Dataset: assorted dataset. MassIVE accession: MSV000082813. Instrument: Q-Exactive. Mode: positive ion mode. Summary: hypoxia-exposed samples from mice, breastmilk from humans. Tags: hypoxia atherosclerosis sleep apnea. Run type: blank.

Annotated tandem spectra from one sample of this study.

MsmsSpectrum(Spectrum=1, RtSec=387, PrecursorMz=209.1033, Z="1+", peak_mz=[59.0497,87.0443,117.9599,123.0799,124.0875,125.0826,126.0668,128.9513,136.0876,146.9620,149.0714,150.0667,150.1029,151.0618,166.0981,167.0826,167.0931,168.0772,175.0969,191.0821,192.0773,209.1039], y=[2305,8472,2544,2303,1807,2812,5054,1720,2274,1761,3972,4736,10000,1970,3464,2898,9819,8735,4087,1735,2898,3596], ann=["C3H7O+","C4H7O2+","","","C6H10N3+","C5H9N4+","C5H8N3O+","","C7H10N3+","","C8H9N2O+","C7H8N3O+","C8H12N3+","C6H7N4O+","C8H12N3O+","C8H11N2O2+","C7H11N4O+","C7H10N3O2+","","","C9H10N3O2+","C9H13N4O2+ precursor"])
Call: Ion formula C9H13N4O2+; adduct and structure open. Confidence 0.99.

MsmsSpectrum(Spectrum=2, RtSec=394, PrecursorMz=467.4573, Z="1+", peak_mz=[57.0704,89.0599,133.0865,183.1863,184.1703,185.1737,201.1971,202.2004,211.2175,212.2016,213.2050,229.2278,281.2955,282.2796,283.2829,299.3062,309.3269,310.3110,311.3143,327.3374,328.3406,467.4578], y=[420,781,396,3164,10000,1359,2593,324,2048,6348,881,1718,1670,5718,1349,1232,2400,7871,1975,1486,406,1442], ann=["C4H9+","","","C11H23N2+","C11H22NO+","","C11H25N2O+","","C13H27N2+","C13H26NO+","","C13H29N2O+","C18H37N2+","C18H36NO+","","C18H39N2O+","C20H41N2+","C20H40NO+","","C20H43N2O+","","C29H59N2O2+ precursor"])
Call: C29H59N2O2+; most likely C29H58N2O2 as [M+H]+. No structure assigned. Confidence 0.99.
Candidates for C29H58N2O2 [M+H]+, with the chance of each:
  N-[2-(nonanoylamino)ethyl]octadecanamide, CCCCCCCCCCCCCCCCCC(=O)NCCNC(=O)CCCCCCCC, p=0.39
  not listed, p=0.61

MsmsSpectrum(Spectrum=3, RtSec=402, PrecursorMz=368.3893, Z="1+", peak_mz=[57.0704,71.0859,74.0967,81.0701,85.1014,87.0442,89.0599,93.0701,95.0856,97.1014,101.0600,109.1014,121.0652,130.1596,131.1630,136.0431,165.0917,227.1283,256.2636,312.3265,313.3296,368.3893], y=[296,174,98,186,110,150,126,96,125,89,97,104,112,1345,125,139,54,178,53,462,135,10000], ann=["C4H9+","C5H11+","C4H12N+","C6H9+","C6H13+","","","C7H9+","C7H11+","C7H13+","","C8H13+","","C8H20N+","","","","","","C20H42NO+","","C24H50NO+ precursor"])
Call: C24H50NO+; most likely C24H49NO as [M+H]+. No structure assigned. Likely class: Fatty Acyls. Confidence 0.94.
Candidates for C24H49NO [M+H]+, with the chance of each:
  N,N-dibutylhexadecanamide, CCCCCCCCCCCCCCCC(=O)N(CCCC)CCCC, p=0.50
  not listed, p=0.50

MsmsSpectrum(Spectrum=4, RtSec=408, PrecursorMz=557.5046, Z="1+", peak_mz=[57.0705,89.0598,281.2955,282.2796,283.2829,299.3062,300.3097,301.2642,302.2484,303.2516,319.2747,320.2784,363.1719,557.5048], y=[228,294,3022,10000,1979,2002,424,3279,8857,2175,2067,557,203,928], ann=["","","C18H37N2+","C18H36NO+","","C18H39N2O+","","C20H33N2+","C20H32NO+","","C20H35N2O+","","","C36H65N2O2+ precursor"])
Call: C36H65N2O2+; most likely C36H64N2O2 as [M+H]+. No structure assigned. Confidence 0.91.

MsmsSpectrum(Spectrum=5, RtSec=415, PrecursorMz=166.0976, Z="1+", peak_mz=[82.0528,83.0243,83.0606,84.0446,89.0599,109.0764,123.0794,124.0874,125.0715,125.0827,125.0906,126.0667,148.0875,149.0714,150.0667,150.1030,166.0979], y=[239,273,522,232,213,278,230,10000,972,2512,1680,1842,209,1121,332,370,1703], ann=["","","C4H7N2+","","","","","C6H10N3+","C6H9N2O+","","","C5H8N3O+","","C8H9N2O+","","","C8H12N3O+ precursor"])
Call: C8H12N3O+; most likely C8H11N3O as [M+H]+. No structure assigned. Confidence 0.88.
Candidates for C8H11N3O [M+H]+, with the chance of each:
  N-(2,5-dimethylpyrimidin-4-yl)acetamide, CC(=O)Nc1nc(C)ncc1C (in silico), p=0.09
  CC(=O)Nc1cnc(C)nc1C (in silico), p=0.04
  CC(=O)Nc1nc(C)cnc1C (in silico), p=0.04
  not listed, p=0.83

MsmsSpectrum(Spectrum=6, RtSec=419, PrecursorMz=520.4380, Z="1+", peak_mz=[57.0704,71.0859,85.1014,107.0494,135.0446,149.0601,177.0551,178.0584,195.0660,205.1229,213.0763,233.1175], y=[1694,687,504,403,485,1431,10000,1102,640,402,583,839], ann=["C4H9+","C5H11+","C6H13+","C7H7O+","C8H7O2+","C9H9O2+","C10H9O3+","","C10H11O4+","C13H17O2+","","C14H17O3+"])
Call: C32H58NO4+; most likely C32H54O4 as [M+NH4]+. No structure assigned. Confidence 0.96.

MsmsSpectrum(Spectrum=7, RtSec=420, PrecursorMz=256.1756, Z="1+", peak_mz=[89.0599,90.0632,107.0706,130.0868,133.0864,134.0898,151.0968,177.1126,195.1233,239.1492,240.1526], y=[10000,524,239,446,6646,263,604,881,394,6348,792], ann=["C4H9O2+ (*CCOCCO)","","","","C6H13O3+ (*CCOCCOCCO)","","C6H15O4+ (*OCCOCCOCCO)","C8H17O4+ (*CCOCCOCCOCCO)","","C10H23O6+",""])
Call: [M+NH4]+ of C10H22O6: pentaethylene glycol, OCCOCCOCCOCCOCCO. Likely class: Organooxygen compounds. Confidence 0.91.
Candidates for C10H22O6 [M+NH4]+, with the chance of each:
  pentaethylene glycol, OCCOCCOCCOCCOCCO, p=0.91
  not listed, p=0.09

MsmsSpectrum(Spectrum=8, RtSec=421, PrecursorMz=637.6266, Z="1+", peak_mz=[55.0548,57.0704,69.0339,69.0703,81.0702,83.0857,95.0858,100.1123,101.1157,109.1014,117.1390,171.0143,310.3109,338.3424,339.3459,355.3688,356.3723,364.3582,381.3845,382.3877,619.6144,620.6174], y=[293,382,367,455,406,872,569,10000,617,308,1544,1223,453,1130,361,4150,1060,995,3984,1080,2751,1617], ann=["","","","C5H9+","C6H9+","C6H11+","C7H11+","C6H14N+","","","C6H17N2+","","C20H40NO+","C22H44NO+","","C22H47N2O+","","C24H46NO+","C24H49N2O+","","C40H79N2O2+",""])
Call: C40H81N2O3+; most likely C40H80N2O3 as [M+H]+. No structure assigned. Likely class: Fatty Acyls. Confidence 0.94.

MsmsSpectrum(Spectrum=9, RtSec=421, PrecursorMz=284.1712, Z="1+", peak_mz=[57.0704,67.0546,69.0703,71.0859,73.0288,81.0702,83.0858,89.0599,95.0856,107.0858,109.1016,111.0808,133.0864,151.0965,177.1127,239.1491,240.1526,242.2845,243.1246,243.2879,244.1195,267.1448], y=[1602,413,490,861,9116,902,859,10000,819,352,438,408,7725,433,1276,7227,1201,3091,747,490,418,842], ann=["C4H9+","C5H7+","C5H9+","C5H11+","C3H5O2+","C6H9+","C6H11+","C4H9O2+","C7H11+","","C8H13+","C7H11O+","C6H13O3+","C6H15O4+","C8H17O4+","C10H23O6+","","","","","","C11H23O7+"])
Call: C11H26NO7+; most likely C11H22O7 as [M+NH4]+. No structure assigned. Confidence 0.98.
Candidates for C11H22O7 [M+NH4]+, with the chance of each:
  O=COCCOCCOCCOCCOCCO (in silico), p=0.18
  not listed, p=0.82

MsmsSpectrum(Spectrum=10, RtSec=424, PrecursorMz=551.5162, Z="1+", peak_mz=[69.0702,81.0702,83.0858,87.0442,89.0599,97.1014,133.0865,277.2641,278.2483,279.2518,280.2642,281.2955,282.2796,283.2829,295.2748,296.2592,296.2779,297.2619,299.3062,313.2853,533.5067,551.5173], y=[499,518,374,443,1311,440,566,757,2676,586,513,2164,10000,1775,2988,3889,672,834,1617,955,746,1416], ann=["C5H9+","C6H9+","","C4H7O2+","","C7H13+","","C18H33N2+","C18H32NO+","","C18H34NO+","C18H37N2+","C18H36NO+","","C18H35N2O+","C18H34NO2+","","","C18H39N2O+","C18H37N2O2+","C34H65N2O2+","C34H67N2O3+ precursor"])
Call: Ion formula probably C34H67N2O3+. Confidence 0.84.

MsmsSpectrum(Spectrum=11, RtSec=426, PrecursorMz=207.1244, Z="1+", peak_mz=[83.0606,115.9644,117.9598,124.0874,125.0714,125.0824,126.0667,133.9754,148.0872,149.0714,150.0666,150.1030,156.9906,165.0773,165.1027,165.1139,166.0979,167.0821,167.0931,168.0769,190.0981,207.1247], y=[1752,4153,1086,2988,2037,1252,1620,1511,2247,8008,2905,3335,1267,1360,1100,7065,10000,2737,2742,1406,2488,3540], ann=["C4H7N2+","","","C6H10N3+","C6H9N2O+","C5H9N4+","C5H8N3O+","","C8H10N3+","C8H9N2O+","C7H8N3O+","C8H12N3+","","C7H9N4O+","C9H13N2O+","C8H13N4+","C8H12N3O+","","C7H11N4O+","","C10H12N3O+","C10H15N4O+ precursor"])
Call: Ion formula C10H15N4O+; adduct and structure open. This ion alone may not settle the call. Confidence 0.97.

MsmsSpectrum(Spectrum=12, RtSec=435, PrecursorMz=581.5621, Z="1+", peak_mz=[73.0288,87.0442,89.0598,133.0865,279.2798,280.2639,281.2677,281.2955,282.2796,283.2828,297.2900,299.3062,307.3112,308.2954,309.2989,309.3263,310.3111,311.3143,325.3219,327.3371,563.5517,564.5557], y=[527,610,1674,1037,1989,6021,1238,2542,10000,2206,1300,1975,2242,6904,1582,1451,5205,1805,1630,1263,2700,1049], ann=["C3H5O2+","C4H7O2+","","","C18H35N2+","C18H34NO+","","C18H37N2+","C18H36NO+","","C18H37N2O+","C18H39N2O+","C20H39N2+","C20H38NO+","","C20H41N2+","C20H40NO+","","C20H41N2O+","C20H43N2O+","C36H71N2O2+",""])
Call: C36H73N2O3+; most likely C36H72N2O3 as [M+H]+. No structure assigned. Confidence 0.93.

MsmsSpectrum(Spectrum=13, RtSec=444, PrecursorMz=563.4672, Z="1+", peak_mz=[57.0704,71.0859,111.0443,153.0550,163.0392,181.0500,181.1227,191.1073,209.1178,210.1211,219.1018,237.1124,238.1157,282.2794,293.1750,310.3108], y=[561,218,504,1066,227,909,349,787,10000,1345,365,8608,1313,490,952,414], ann=["C4H9+","","C6H7O2+","C8H9O3+","","C9H9O4+","","C12H15O2+","C12H17O3+","","","C13H17O4+","","","C17H25O4+",""])
Call: Ion formula C35H63O5+; adduct and structure open. This ion alone may not settle the call. Confidence 0.92.

MsmsSpectrum(Spectrum=14, RtSec=449, PrecursorMz=284.1707, Z="1+", peak_mz=[57.0704,69.0703,71.0859,73.0288,81.0702,83.0859,85.1014,89.0599,95.0857,109.1016,133.0865,151.0969,177.1127,220.8637,239.1493,240.1520,242.2846,243.1242,243.2882,243.8794,251.2011,267.1442], y=[2113,746,1290,9009,483,961,1047,10000,919,494,7725,916,1249,4434,7183,1454,3813,429,1346,2058,420,789], ann=["C4H9+","C5H9+","C5H11+","C3H5O2+","C6H9+","C6H11+","C6H13+","C4H9O2+","C7H11+","C8H13+","C6H13O3+","C6H15O4+","C8H17O4+","","C10H23O6+","","","","","","","C11H23O7+"])
Call: C11H26NO7+; most likely C11H22O7 as [M+NH4]+. No structure assigned. Confidence 0.97.
Candidates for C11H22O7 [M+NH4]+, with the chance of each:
  O=COCCOCCOCCOCCOCCO (in silico), p=0.18
  not listed, p=0.82

MsmsSpectrum(Spectrum=15, RtSec=453, PrecursorMz=176.0823, Z="1+", peak_mz=[88.0216,94.0653,109.0763,119.0494,133.0764,134.0718,135.0559,135.0671,135.0922,136.0511,136.0763,136.0876,136.1001,137.0716,137.0830,137.0954,148.0874,158.0715,159.0669,159.0921,160.0874,176.0824], y=[434,484,439,565,684,1731,1005,1104,1292,442,465,2134,518,480,471,667,599,901,494,452,558,10000], ann=["","C6H8N+","C6H9N2+","C8H7O+","C8H9N2+","C7H8N3+","C7H7N2O+","","","C6H6N3O+","C8H10NO+","","","C7H9N2O+","","","C8H10N3+","C9H8N3+","","","","C9H10N3O+ precursor"])
Call: Ion formula C9H10N3O+; adduct and structure open. Confidence 0.96.

MsmsSpectrum(Spectrum=16, RtSec=456, PrecursorMz=553.5323, Z="1+", peak_mz=[71.0602,71.0854,72.0442,87.0436,87.0548,89.0593,133.0864,254.2481,279.2796,280.2639,281.2674,281.2954,282.2795,283.2831,297.2904,298.2745,299.2776,299.3055,315.3009,316.3041,535.5211,553.5363], y=[338,219,475,217,438,686,359,274,382,2678,462,571,5791,1191,4209,10000,1875,1105,3413,722,359,1348], ann=["","","C3H6NO+","","C3H7N2O+","","","","","C18H34NO+","","C18H37N2+","C18H36NO+","","C18H37N2O+","C18H36NO2+","","C18H39N2O+","C18H39N2O2+","","","C34H69N2O3+ precursor"])
Call: C34H69N2O3+; most likely C34H68N2O3 as [M+H]+. No structure assigned. Likely class: Fatty Acyls. Confidence 0.97.
Candidates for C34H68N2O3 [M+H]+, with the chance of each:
  CCCCCCCCCCCCCCCC(=O)NCCNC(=O)CCCCCCCCCCCCCCCO (in silico), p=0.05
  CCCCCCCCCCCCCCCC(=O)NCCNC(=O)C(O)CCCCCCCCCCCCCC (in silico), p=0.05
  not listed, p=0.90

MsmsSpectrum(Spectrum=17, RtSec=459, PrecursorMz=205.1083, Z="1+", peak_mz=[83.0606,115.9644,122.0716,123.0920,124.0875,147.0922,148.0876,162.1028,163.0875,163.0981,164.0824,164.0935,164.1187,165.0777,165.1029,165.1138,166.0979,187.0986,188.0826,189.1029,190.0980,205.1090], y=[1180,1288,1046,965,2952,1642,1545,1295,1326,5923,3240,3005,2644,1882,2153,3982,2227,1186,1975,1409,1929,10000], ann=["C4H7N2+","","C6H8N3+","C7H11N2+","C6H10N3+","C9H11N2+","C8H10N3+","C9H12N3+","C9H11N2O+","C8H11N4+","C8H10N3O+","","","C7H9N4O+","C9H13N2O+","","C8H12N3O+","C10H11N4+","C10H10N3O+","","","C10H13N4O+ precursor"])
Call: Level 4: C10H13N4O+.
